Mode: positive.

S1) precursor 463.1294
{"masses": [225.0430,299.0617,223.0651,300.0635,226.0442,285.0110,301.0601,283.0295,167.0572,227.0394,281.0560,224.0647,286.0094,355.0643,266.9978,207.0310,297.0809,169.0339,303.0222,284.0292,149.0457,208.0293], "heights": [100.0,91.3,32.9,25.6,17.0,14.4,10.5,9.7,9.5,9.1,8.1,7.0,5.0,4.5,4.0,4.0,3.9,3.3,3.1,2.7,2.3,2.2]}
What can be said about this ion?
Ion formula C23H22F3N2O3S+; adduct and structure open. (p = 0.92). Retention time: 7.1 min.

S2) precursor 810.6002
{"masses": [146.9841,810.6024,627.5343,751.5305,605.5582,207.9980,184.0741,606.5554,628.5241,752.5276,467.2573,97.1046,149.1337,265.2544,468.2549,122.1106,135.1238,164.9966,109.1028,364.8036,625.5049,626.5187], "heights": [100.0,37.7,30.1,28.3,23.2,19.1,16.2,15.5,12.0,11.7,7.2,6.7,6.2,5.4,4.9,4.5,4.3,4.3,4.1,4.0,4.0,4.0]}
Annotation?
Fragment formulas: 751.5305 C41H77NaO8P+, 265.2544 C18H33O+, 207.9980 C3H8NNaO6P+, 149.1337 C11H17+, 146.9841 C4H4O4P+. Ion formula C44H86NNaO8P+; adduct and structure open. Likely class: Glycerophospholipids. (p = 0.94). Retention time: 7.7 min.

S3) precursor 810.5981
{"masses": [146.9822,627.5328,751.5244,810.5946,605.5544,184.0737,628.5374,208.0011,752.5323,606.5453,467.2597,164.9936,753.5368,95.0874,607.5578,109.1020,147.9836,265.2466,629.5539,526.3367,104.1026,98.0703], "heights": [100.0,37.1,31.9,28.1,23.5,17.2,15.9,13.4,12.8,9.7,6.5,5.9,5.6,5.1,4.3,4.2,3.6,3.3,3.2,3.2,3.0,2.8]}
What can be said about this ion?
Fragments: 751.5244 C41H77NaO8P+, 164.9936 C2H7NaO5P+, 146.9822 C2H5NaO4P+, 109.1020 C8H13+. Ion formula C44H86NNaO8P+; adduct and structure open. (p = 0.94). Retention time: 8.3 min.

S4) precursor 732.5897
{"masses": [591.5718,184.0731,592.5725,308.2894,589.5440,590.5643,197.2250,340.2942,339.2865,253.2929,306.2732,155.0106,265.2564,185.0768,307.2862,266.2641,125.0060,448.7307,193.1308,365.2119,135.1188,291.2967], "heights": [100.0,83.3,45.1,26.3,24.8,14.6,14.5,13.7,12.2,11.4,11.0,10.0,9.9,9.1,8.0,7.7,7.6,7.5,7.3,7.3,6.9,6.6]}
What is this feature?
Fragments: 591.5718 C39H75O3+, 590.5643 C35H77NO3P+, 184.0731 C5H15NO4P+. Ion formula C41H83NO7P+; adduct and structure open. (p = 0.92). Retention time: 8.3 min.

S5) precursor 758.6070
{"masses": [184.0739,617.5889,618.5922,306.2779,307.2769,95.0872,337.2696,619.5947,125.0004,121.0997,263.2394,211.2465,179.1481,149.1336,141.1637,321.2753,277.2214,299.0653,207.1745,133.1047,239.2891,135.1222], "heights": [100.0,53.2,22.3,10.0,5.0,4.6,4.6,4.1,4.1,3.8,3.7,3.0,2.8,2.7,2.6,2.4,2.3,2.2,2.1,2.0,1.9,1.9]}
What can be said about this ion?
Main product ions: 617.5889 C41H77O3+, 184.0739 C5H15NO4P+, 125.0004 C2H6O4P+. Ion formula C43H85NO7P+; adduct and structure open. (p = 0.99). Retention time: 8.8 min.

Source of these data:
Acquired on: maXis
Sample metadata: run type: blank; method: C18 reverse phase, ESI positive, maXis Q-TOF
Dataset: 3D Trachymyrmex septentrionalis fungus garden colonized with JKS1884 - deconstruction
